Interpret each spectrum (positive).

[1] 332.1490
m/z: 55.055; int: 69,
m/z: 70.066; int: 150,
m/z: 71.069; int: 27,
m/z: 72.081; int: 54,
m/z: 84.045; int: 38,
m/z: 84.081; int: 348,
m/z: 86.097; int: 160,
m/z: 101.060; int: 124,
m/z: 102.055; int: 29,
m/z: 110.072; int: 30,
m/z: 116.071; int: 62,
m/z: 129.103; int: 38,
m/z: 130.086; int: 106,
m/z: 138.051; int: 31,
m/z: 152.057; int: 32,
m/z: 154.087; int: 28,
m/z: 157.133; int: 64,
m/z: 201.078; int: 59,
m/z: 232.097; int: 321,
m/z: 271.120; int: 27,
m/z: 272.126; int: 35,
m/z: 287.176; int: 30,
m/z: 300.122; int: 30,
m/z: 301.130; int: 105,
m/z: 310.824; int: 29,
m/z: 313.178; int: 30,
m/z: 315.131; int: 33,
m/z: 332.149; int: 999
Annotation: Best ion formula, uncertain: C18H22NO5+. Estimated probability 0.59. Observed at 0.5 min.
Assigned peaks: 55.055: C4H7+; 70.066: C4H8N+; 72.081: C4H10N+; 84.045: C4H6NO+; 84.081: C5H10N+; 86.097: C5H12N+; 101.060: C5H9O2+; 102.055: C4H8NO2+; 116.071: C5H10NO2+; 130.086: C6H12NO2+; 154.087: C8H12NO2+; 201.078: C12H11NO2+•; 232.097: C13H14NO3+; 301.130: C17H19NO4+•; 332.149: precursor

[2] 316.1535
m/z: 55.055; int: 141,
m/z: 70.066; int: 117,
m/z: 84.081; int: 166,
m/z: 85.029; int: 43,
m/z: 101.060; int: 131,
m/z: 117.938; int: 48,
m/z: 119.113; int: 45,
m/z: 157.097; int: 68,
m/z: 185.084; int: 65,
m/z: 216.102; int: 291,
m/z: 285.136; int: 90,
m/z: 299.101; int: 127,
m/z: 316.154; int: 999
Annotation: Ion formula C18H22NO4+; adduct and structure open. Estimated probability 0.98. Observed at 1.1 min.
Assigned peaks: 55.055: C4H7+; 70.066: C4H8N+; 84.081: C5H10N+; 85.029: C4H5O2+; 101.060: C5H9O2+; 185.084: C12H11NO+•; 216.102: C13H14NO2+; 285.136: C17H19NO3+•; 316.154: precursor

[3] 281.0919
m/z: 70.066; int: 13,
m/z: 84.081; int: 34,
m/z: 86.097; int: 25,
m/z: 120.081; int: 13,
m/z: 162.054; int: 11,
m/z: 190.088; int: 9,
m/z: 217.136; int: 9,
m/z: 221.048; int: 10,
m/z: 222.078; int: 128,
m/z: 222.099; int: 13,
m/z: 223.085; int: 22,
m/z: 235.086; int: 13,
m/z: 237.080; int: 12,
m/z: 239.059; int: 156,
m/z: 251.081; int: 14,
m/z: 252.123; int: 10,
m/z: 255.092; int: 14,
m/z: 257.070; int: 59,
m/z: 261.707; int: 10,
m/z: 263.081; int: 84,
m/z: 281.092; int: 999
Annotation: C16H13N2O3+; most likely C16H12N2O3 as [M+H]+. No structure assigned. Estimated probability 0.85. Observed at 2.7 min.
Assigned peaks: 162.054: C9H8NO2+; 222.078: C14H10N2O+•; 235.086: C15H11N2O+ loss of CH2O2; 239.059: C14H9NO3+•; 251.081: C15H11N2O2+ loss of CH2O; 263.081: C16H11N2O2+ loss of H2O; 281.092: precursor

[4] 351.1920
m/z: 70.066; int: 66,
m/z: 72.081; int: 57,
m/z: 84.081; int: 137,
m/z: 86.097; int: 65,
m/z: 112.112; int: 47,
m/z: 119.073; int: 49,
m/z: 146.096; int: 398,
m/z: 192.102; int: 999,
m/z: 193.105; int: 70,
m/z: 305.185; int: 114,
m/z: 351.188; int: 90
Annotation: C18H27N2O5+; most likely C18H26N2O5 as [M+H]+. No structure assigned. Likely class: Carboxylic acids and derivatives. Estimated probability 0.96. Observed at 2.7 min.
Structure candidates for C18H26N2O5 [M+H]+, most likely first: CC(C)CC(NC(=O)C(C)NC(Cc1ccccc1)C(=O)O)C(=O)O (in silico), p=0.07; CCC(C)C(NC(=O)C(C)NC(Cc1ccccc1)C(=O)O)C(=O)O (in silico), p=0.06; none of these, p=0.87
Assigned peaks: 70.066: C4H8N+; 72.081: C4H10N+; 84.081: C5H10N+; 86.097: C5H12N+; 112.112: C7H14N+; 146.096: C10H12N+; 192.102: C11H14NO2+; 351.188: precursor

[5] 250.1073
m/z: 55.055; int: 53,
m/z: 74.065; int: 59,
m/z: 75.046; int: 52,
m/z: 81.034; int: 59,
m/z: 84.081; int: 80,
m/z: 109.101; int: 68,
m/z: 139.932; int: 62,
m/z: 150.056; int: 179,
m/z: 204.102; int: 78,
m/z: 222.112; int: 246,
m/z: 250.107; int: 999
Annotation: Best ion formula, uncertain: C13H16NO4+. Estimated probability 0.89. Observed at 3.4 min.
Structure candidates for C13H15NO4 [M+H]+, most likely first: Erinacerin M, CC(=O)c1cn2c(cc1=O)COC(=O)C2C(C)C, p=0.30; none of these, p=0.70
Assigned peaks: 55.055: C4H7+; 81.034: C5H5O+; 84.081: C5H10N+; 109.101: C8H13+; 150.056: C8H8NO2+; 204.102: C12H14NO2+ loss of CH2O2; 222.112: C12H16NO3+ loss of CO; 250.107: precursor

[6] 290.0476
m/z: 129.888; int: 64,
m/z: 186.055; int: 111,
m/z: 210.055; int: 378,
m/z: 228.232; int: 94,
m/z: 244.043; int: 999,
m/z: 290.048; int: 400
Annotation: Best ion formula, uncertain: C14H12NO4S+. Estimated probability 0.65. Observed at 4.3 min.
Assigned peaks: 186.055: C11H8NO2+; 210.055: C13H8NO2+ loss of CH4O2S; 244.043: C13H10NO2S+ loss of CH2O2; 290.048: precursor

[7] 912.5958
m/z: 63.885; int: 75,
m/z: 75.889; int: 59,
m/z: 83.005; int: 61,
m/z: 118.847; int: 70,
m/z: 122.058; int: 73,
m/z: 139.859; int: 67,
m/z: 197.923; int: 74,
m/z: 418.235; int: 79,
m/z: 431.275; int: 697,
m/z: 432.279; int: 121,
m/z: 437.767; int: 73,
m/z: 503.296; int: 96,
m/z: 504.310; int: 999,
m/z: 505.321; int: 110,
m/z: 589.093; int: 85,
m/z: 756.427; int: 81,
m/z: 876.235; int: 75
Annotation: Unknown. Observed at 4.7 min.

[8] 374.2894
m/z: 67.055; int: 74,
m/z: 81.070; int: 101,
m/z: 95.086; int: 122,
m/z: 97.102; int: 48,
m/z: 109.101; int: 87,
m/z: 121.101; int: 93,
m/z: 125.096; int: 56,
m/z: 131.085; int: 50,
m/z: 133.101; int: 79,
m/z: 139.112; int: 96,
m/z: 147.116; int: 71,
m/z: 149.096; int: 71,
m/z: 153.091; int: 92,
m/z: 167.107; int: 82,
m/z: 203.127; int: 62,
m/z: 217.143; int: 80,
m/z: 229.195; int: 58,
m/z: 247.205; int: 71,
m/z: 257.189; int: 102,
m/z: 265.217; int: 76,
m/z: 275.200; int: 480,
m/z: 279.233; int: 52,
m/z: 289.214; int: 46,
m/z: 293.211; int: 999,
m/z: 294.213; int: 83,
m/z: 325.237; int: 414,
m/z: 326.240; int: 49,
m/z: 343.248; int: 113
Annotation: C20H40NO5+; most likely C20H36O5 as [M+NH4]+. No structure assigned. Estimated probability 0.96. Observed at 7.0 min.
Assigned peaks: 67.055: C5H7+; 81.070: C6H9+; 95.086: C7H11+; 97.102: C7H13+; 109.101: C8H13+; 121.101: C9H13+; 125.096: C8H13O+; 131.085: C10H11+; 133.101: C10H13+; 139.112: C9H15O+; 147.116: C11H15+; 149.096: C10H13O+; 153.091: C9H13O2+; 167.107: C10H15O2+; 203.127: C10H19O4+; 217.143: C11H21O4+; 229.195: C17H25+; 257.189: C18H25O+; 265.217: C17H29O2+; 275.200: C18H27O2+ loss of C2H13NO3; 279.233: C18H31O2+ loss of C2H9NO3; 293.211: C18H29O3+ loss of C2H11NO2; 325.237: C19H33O4+ loss of CH7NO; 343.248: C19H35O5+ loss of CH5N

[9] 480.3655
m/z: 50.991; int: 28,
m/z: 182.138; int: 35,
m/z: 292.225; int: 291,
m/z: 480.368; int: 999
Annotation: Ion formula C26H51NNaO5+; adduct and structure open. Estimated probability 0.91. Observed at 7.4 min.
Assigned peaks: 292.225: C16H31NNaO2+; 480.368: precursor

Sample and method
Sample origin: Rattus norvegicus
Instrument: Q Exactive
Sample: extract: methanol-water methanol-water (1:1); treatment: prebiotic diet (GOS and polydextrose); latitude and longitude as deposited: 42.06 N, 87.67 W; time: time point 1; method: C18 reverse phase, positive mode, Q Exactive; material: feces; strain: Sprague Dawley
Study: ONR Primary - Stool and Plasma
Keywords: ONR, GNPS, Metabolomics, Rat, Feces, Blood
